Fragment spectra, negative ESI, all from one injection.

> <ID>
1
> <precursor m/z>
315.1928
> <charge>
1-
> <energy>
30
88.0403:40 "C3H6NO2-"
130.0871:999 "C6H12NO2- (C9H15NO3 lost)"
150.0562:73 "C8H8NO2- (C7H19NO3 lost)"
183.1137:209 "C9H15N2O2- (C6H12O3 lost)"
192.0662:32
199.1815:89 "C11H23N2O- (C4H4O4 lost)"
228.1601:21
243.1713:405 "C12H23N2O3- (C3H4O2 lost)"
297.1817:160 "C15H25N2O4- (H2O lost)"
298.1077:155
315.1923:578 "C15H27N2O5- (precursor)"
END
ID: Likely formula C15H28N2O5 ([M-H]-, ion C15H27N2O5-). Likely class: Carboxylic acids and derivatives. (p = 1.00). RT = 6.0 min.
Ranked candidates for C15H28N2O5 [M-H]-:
  CC(C)CC(NC(=O)C(CC(C)C)NC(C)C(=O)O)C(=O)O (in silico), p=0.08
  CCC(C)C(NC(=O)C(NC(C)C(=O)O)C(C)CC)C(=O)O (in silico), p=0.03
  something else, p=0.89

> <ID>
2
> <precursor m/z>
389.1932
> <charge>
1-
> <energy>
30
59.0138:50 "C2H3O2-"
74.0247:212 "C2H4NO2-"
116.0716:45 "C5H10NO2-"
119.0348:484 "C4H7O4-"
130.0872:999 "C6H12NO2-"
143.1195:27
155.0826:511 "C7H11N2O2-"
225.1608:47 "C12H21N2O2- (C5H8O6 lost)"
243.1712:68 "C12H23N2O3- (C5H6O5 lost)"
269.1507:812 "C13H21N2O4- (C4H8O4 lost)"
270.1538:40
287.1610:504 "C13H23N2O5- (C4H6O3 lost)"
288.1640:30
315.1941:28
389.1917:537 "C17H29N2O8- (precursor)"
END
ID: Ion formula probably C17H29N2O8-. (p = 0.51). RT = 6.0 min

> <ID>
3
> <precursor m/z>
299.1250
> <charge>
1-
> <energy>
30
74.0245:20
82.0297:20
96.0453:45 "C5H6NO-"
114.0558:45 "C5H8NO2- (C8H11NO4 lost)"
124.0402:54 "C6H6NO2- (C7H13NO4 lost)"
128.0352:72 "C5H6NO3- (C8H13NO3 lost)"
130.0661:25
130.0872:999 "C6H12NO2- (C7H7NO4 lost)"
131.0912:39
167.0461:681 "C7H7N2O3- (C6H12O3 lost)"
168.0301:251 "C7H6NO4- (C6H13NO2 lost)"
171.0773:30
184.1707:80
211.1456:187 "C11H19N2O2- (C2O4 lost)"
237.1253:30
255.1351:53 "C12H19N2O4- (CO2 lost)"
281.1141:535 "C13H17N2O5- (H2O lost)"
282.1173:46
299.1242:473 "C13H19N2O6- (precursor)"
END
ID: Composition C13H19N2O6-; not identified further. Likely class: Carboxylic acids and derivatives. (p = 0.99). RT = 6.1 min

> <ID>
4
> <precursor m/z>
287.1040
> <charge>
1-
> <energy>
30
72.0091:70 "C2H2NO2-"
75.0059:41
92.0504:247 "C6H6N- (C9H9NO4 lost)"
114.0559:422 "C5H8NO2- (C10H7NO2 lost)"
116.0504:162 "C8H6N- (C7H9NO4 lost)"
130.0873:143
155.0822:47 "C7H11N2O2- (C8H4O2 lost)"
156.0707:63
156.0817:249 "C11H10N- (C4H5NO4 lost)"
183.0929:45 "C12H11N2- (C3H4O4 lost)"
197.1088:72 "C13H13N2- (C2H2O4 lost)"
199.1243:275 "C13H15N2- (C2O4 lost)"
225.1033:525 "C14H13N2O- (CH2O3 lost)"
243.1136:873 "C14H15N2O2- (CO2 lost)"
269.0927:584 "C15H13N2O3- (H2O lost)"
270.0989:48
287.1041:999 "C15H15N2O4- (precursor)"
END
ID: Likely formula C15H16N2O4 ([M-H]-, ion C15H15N2O4-). (p = 0.99). RT = 6.1 min.
Ranked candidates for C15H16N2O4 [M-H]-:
  O=C(O)CCC1NC(C(=O)O)Cc2c1[nH]c1ccccc21, p=0.35
  CC1(CC(=O)O)NC(C(=O)O)Cc2c1[nH]c1ccccc21 (in silico), p=0.03
  something else, p=0.62

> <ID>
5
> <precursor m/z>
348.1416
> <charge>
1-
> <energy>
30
54.0457:25
61.9883:999
130.0873:186 "C6H12NO2-"
140.1086:31
142.1190:26
211.1461:33
223.1453:35
241.1548:64 "C12H21N2O3- (CHNO5 lost)"
253.9934:28
285.1454:617
286.1484:48
END
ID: Precursor ion composition C13H22N3O8-; no structure assigned. RT = 6.1 min

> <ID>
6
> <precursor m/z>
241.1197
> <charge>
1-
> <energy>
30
68.9617:93
82.0295:100 "C4H4NO- (C7H13NO3 lost)"
127.0513:40 "C5H7N2O2- (C6H10O2 lost)"
130.0874:60 "C6H12NO2- (C5H5NO2 lost)"
141.1033:98 "C7H13N2O- (C4H4O3 lost)"
149.9125:26
168.0905:30
197.1300:732 "C10H17N2O2- (CO2 lost)"
213.9164:48
241.1195:999 "C11H17N2O4- (precursor)"
END
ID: Likely formula C11H18N2O4 ([M-H]-, ion C11H17N2O4-). Likely class: Carboxylic acids and derivatives. (p = 0.97). RT = 6.1 min.
Ranked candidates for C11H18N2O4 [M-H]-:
  Pyroglutamylleucine, CC(C)CC(NC(=O)C1CCC(=O)N1)C(=O)O, p=0.41
  PyroglutamylIsoleucine, CCC(C)C(NC(=O)C1CCC(=O)N1)C(=O)O, p=0.28
  2-[(5-oxopyrrolidine-2-carbonyl)amino]hexanoic acid, CCCCC(NC(=O)C1CCC(=O)N1)C(=O)O, p=0.05
  something else, p=0.26

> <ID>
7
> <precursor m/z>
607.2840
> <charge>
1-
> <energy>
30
96.0089:58 "C4H2NO2-"
110.0246:209 "C5H4NO2-"
110.0611:237 "C6H8NO-"
111.0639:28
129.1035:145 "C6H13N2O-"
154.0146:410 "C6H4NO4-"
154.0511:372 "C7H8NO3-"
155.0828:70 "C7H11N2O2-"
198.0405:239 "C8H8NO5-"
213.1607:624 "C11H21N2O2-"
214.1628:33
226.1562:45 "C11H20N3O2-"
228.1717:783 "C11H22N3O2-"
229.1763:45
240.1720:100 "C12H22N3O2-"
270.1823:572 "C13H24N3O3-"
271.1868:48
277.0521:34
300.1925:200 "C14H26N3O4-"
386.1928:50 "C17H28N3O7-"
390.2236:80 "C17H32N3O7-"
425.2026:97
469.2309:415 "C21H33N4O8- (C4H10O5 lost)"
487.2352:69
488.2251:155 "C21H34N3O10- (C4H9NO3 lost)"
572.5425:35
589.2726:690 "C25H41N4O12- (H2O lost)"
590.2761:75
604.5696:31
607.2823:999 "C25H43N4O13- (precursor)"
END
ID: Formula only (level 4): C25H44N4O13, [M-H]-. RT = 6.1 min

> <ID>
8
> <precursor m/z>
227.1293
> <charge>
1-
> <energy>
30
59.0138:50 "C2H3O2- (C10H16O2 lost)"
69.0877:55
69.0913:61
69.9738:26
114.0823:31
127.8721:27
135.8845:26
165.1286:104 "C11H17O- (CH2O3 lost)"
183.1026:60 "C10H15O3- (C2H4O lost)"
209.1178:80 "C12H17O3- (H2O lost)"
227.1288:999 "C12H19O4- (precursor)"
END
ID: Likely formula C12H20O4 ([M-H]-, ion C12H19O4-). (p = 0.95). RT = 6.2 min

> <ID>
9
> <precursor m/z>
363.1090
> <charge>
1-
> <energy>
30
54.9361:28
61.9884:458
68.0318:173
77.0545:25
108.0214:71
121.0293:72 "C7H5O2-"
122.0372:28
123.0450:109 "C7H7O2-"
149.0243:93 "C8H5O3-"
150.0321:512 "C8H6O3-•"
152.0115:267 "C7H4O4-•"
164.0479:58
165.0555:999 "C9H9O3- (C9H10O5 lost)"
167.0348:825 "C8H7O4- (C10H12O4 lost)"
180.0423:52
195.0660:615 "C10H11O4- (C8H8O4 lost)"
256.0743:146 "C15H12O4-•"
271.0983:44 "C16H15O4- (C2H4O4 lost)"
315.0878:424 "C17H15O6- (CH4O2 lost)"
316.0923:32
363.1087:156 "C18H19O8- (precursor)"
END
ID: Composition C18H19O8-; not identified further. Likely class: Benzene and substituted derivatives. (p = 1.00). RT = 6.2 min

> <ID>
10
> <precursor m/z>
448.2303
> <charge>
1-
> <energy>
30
61.9882:46
62.0797:16
74.0246:18
116.0713:46 "C5H10NO2-"
129.1034:46 "C6H13N2O-"
130.0871:261 "C6H12NO2-"
143.1189:251 "C7H15N2O-"
153.1031:18
169.0983:23 "C8H13N2O2-"
185.1838:16
187.1082:24 "C8H15N2O3-"
193.0876:21 "C11H13O3-"
197.0935:39 "C9H13N2O3-"
227.1771:108 "C12H23N2O2-"
242.1878:31 "C12H24N3O2-"
271.1669:31 "C13H23N2O4- (C6H11NO5 lost)"
286.1786:78
310.1778:18
328.1876:502 "C15H26N3O5- (C4H8O4 lost)"
329.1908:48
348.9486:16
358.1983:108 "C16H28N3O6- (C3H6O3 lost)"
385.7670:20
417.1620:19
448.2296:999 "C19H34N3O9- (precursor)"
END
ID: Likely formula C19H35N3O9 ([M-H]-, ion C19H34N3O9-). Likely class: Carboxylic acids and derivatives. (p = 0.95). RT = 6.2 min

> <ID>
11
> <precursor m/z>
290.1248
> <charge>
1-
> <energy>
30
99.9571:39
114.0925:38
130.0873:999 "C6H12NO2- (C6H8O5 lost)"
140.0721:77 "C7H10NO2- (C5H10O5 lost)"
156.0668:142 "C7H10NO3- (C5H10O4 lost)"
158.0826:232 "C7H12NO3- (C5H8O4 lost)"
166.0874:316 "C9H12NO2- (C3H8O5 lost)"
218.1084:32
244.1199:93 "C11H18NO5- (CH2O2 lost)"
262.1301:335 "C11H20NO6- (CO lost)"
290.1251:182 "C12H20NO7- (precursor)"
END
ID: Composition C12H20NO7-; not identified further. Likely class: Carboxylic acids and derivatives. (p = 0.96). RT = 6.3 min

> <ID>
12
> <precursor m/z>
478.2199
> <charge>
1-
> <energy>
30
61.9882:36
67.9616:122
67.9657:142
74.0247:130 "C2H4NO2-"
116.0504:71 "C8H6N-"
129.1032:163 "C6H13N2O-"
139.0872:40
142.0657:38
143.1186:116 "C7H15N2O-"
169.0988:47 "C8H13N2O2-"
172.0980:51 "C8H14NO3-"
187.1088:433 "C8H15N2O3-"
203.0826:345 "C11H11N2O2-"
272.1758:73 "C16H22N3O-"
316.1664:993 "C17H22N3O3- (C6H10O5 lost)"
317.1692:91
358.1766:63 "C19H24N3O4- (C4H8O4 lost)"
388.1877:999 "C20H26N3O5- (C3H6O3 lost)"
389.1418:41
389.1914:73
400.1881:109 "C21H26N3O5- (C2H6O3 lost)"
418.1981:93 "C21H28N3O6- (C2H4O2 lost)"
442.1989:39
460.2083:87 "C23H30N3O7- (H2O lost)"
461.3781:33
478.2184:310 "C23H32N3O8- (precursor)"
END
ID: Likely formula C23H33N3O8 ([M-H]-, ion C23H32N3O8-). Likely class: Carboxylic acids and derivatives. (p = 0.97). RT = 6.3 min

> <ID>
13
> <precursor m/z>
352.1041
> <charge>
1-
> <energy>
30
61.9883:96
71.0136:88 "C3H3O2-"
99.0086:96 "C4H3O3-"
116.0504:467 "C8H6N-"
129.0193:162 "C5H5O4-"
138.0560:82 "C7H8NO2-"
172.0767:157 "C11H10NO- (C5H8O7 lost)"
188.0715:464 "C11H10NO2- (C5H8O6 lost)"
204.0658:90 "C11H10NO3- (C5H8O5 lost)"
214.0873:142 "C13H12NO2- (C3H6O6 lost)"
239.9896:50
246.0771:56 "C13H12NO4- (C3H6O4 lost)"
288.0888:80
306.0989:999 "C15H16NO6- (CH2O2 lost)"
308.1416:66
END
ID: Composition C16H18NO8-; not identified further. (p = 0.99). RT = 6.3 min

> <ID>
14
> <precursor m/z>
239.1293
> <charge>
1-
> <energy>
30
57.0346:49 "C3H5O- (C10H14O3 lost)"
59.0138:178 "C2H3O2- (C11H16O2 lost)"
68.9796:95
93.0712:41 "C7H9- (C6H10O4 lost)"
95.9705:30
99.9701:24
117.0707:175 "C9H9- (C4H10O4 lost)"
125.9755:26
133.1023:999 "C10H13- (C3H6O4 lost)"
134.1053:52
141.0202:26
141.0551:27
158.1944:24
159.0309:36
165.0103:28
195.1034:114 "C11H15O3- (C2H4O lost)"
196.8437:29
221.1187:50 "C13H17O3- (H2O lost)"
223.0280:43
239.1290:650 "C13H19O4- (precursor)"
END
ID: Likely formula C13H20O4 ([M-H]-, ion C13H19O4-). (p = 0.96). RT = 6.3 min

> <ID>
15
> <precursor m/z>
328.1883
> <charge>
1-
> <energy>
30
96.9600:38
116.0718:102 "C5H10NO2-"
130.0872:510 "C6H12NO2- (C9H14N2O3 lost)"
143.1187:373 "C7H15N2O- (C8H11NO4 lost)"
164.8318:18
169.0985:58 "C8H13N2O2- (C7H13NO3 lost)"
171.1514:31
197.1300:26 "C10H17N2O2- (C5H9NO3 lost)"
227.1765:157 "C12H23N2O2- (C3H3NO3 lost)"
254.1877:60 "C13H24N3O2- (C2H2O3 lost)"
284.2350:45
298.9981:23
328.1884:999 "C15H26N3O5- (precursor)"
END
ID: Composition C15H26N3O5-; not identified further. (p = 1.00). RT = 6.3 min

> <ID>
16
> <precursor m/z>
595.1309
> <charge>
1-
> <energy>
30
57.0346:101 "C3H5O-"
83.0138:43 "C4H3O2-"
85.0294:999 "C4H5O2-"
111.0088:121 "C5H3O3-"
121.0297:57 "C7H5O2-"
129.0191:477 "C5H5O4-"
147.0297:100 "C5H7O5-"
149.0244:24
153.0556:69 "C8H9O3-"
164.0482:48
173.0085:156 "C6H5O6-"
190.0271:23
191.0200:53 "C6H7O7-"
197.0453:260 "C9H9O5-"
205.0518:47
223.0606:98 "C11H11O5-"
237.0807:26
265.0734:35
313.2953:20
327.0723:37
353.0856:28
355.0820:45 "C19H15O7-"
371.0616:179 "C15H15O11-"
389.0709:58
397.0778:65 "C17H17O11- (C9H10O5 lost)"
475.1273:24
584.6248:27
595.1304:51 "C26H27O16- (precursor)"
END
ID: Likely formula C26H28O16 ([M-H]-, ion C26H27O16-). Likely class: Organooxygen compounds. (p = 1.00). RT = 6.3 min.
Ranked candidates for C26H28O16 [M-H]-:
  COc1cc(C=CC(=O)OC(C(=O)O)C(O)C(O)C(OC(=O)c2cc(OC)c(O)c(OC)c2)C(=O)O)cc(OC)c1O (in silico), p=0.12
  something else, p=0.88

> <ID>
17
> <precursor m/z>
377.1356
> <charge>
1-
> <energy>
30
61.9883:29
108.0453:37
136.0768:24
214.1254:25
227.0824:49 "C13H11N2O2- (C5H10O5 lost)"
242.1062:152 "C14H14N2O2-•"
257.1296:999 "C15H17N2O2- (C3H4O5 lost)"
258.1332:60
345.1093:305 "C17H17N2O6- (CH4O lost)"
377.1330:23 "C18H21N2O7- (precursor)"
END
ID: Ion formula probably C18H21N2O7-. (p = 0.66). RT = 6.3 min

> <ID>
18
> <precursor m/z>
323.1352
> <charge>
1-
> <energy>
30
59.0139:105 "C2H3O2-"
61.0296:59 "C2H5O2-"
69.0346:145 "C4H5O-"
71.0140:13 "C3H3O2-"
72.9931:215 "C2HO3-"
75.0088:31 "C2H3O3-"
85.0293:47 "C4H5O2-"
86.0009:56
97.0293:137 "C5H5O2-"
101.0244:264 "C4H5O3-"
105.0558:108 "C4H9O3-"
114.0320:26
140.9284:13
189.0765:30 "C8H13O5- (C5H10O4 lost)"
233.1028:27 "C10H17O6- (C3H6O3 lost)"
247.1181:62 "C11H19O6- (C2H4O3 lost)"
249.0228:13
264.1690:13
323.1352:999 "C13H23O9- (precursor)"
END
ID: Composition C13H23O9-; not identified further. (p = 0.99). RT = 6.3 min

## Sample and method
MS platform: Thermo Scientific Q Exactive Plus
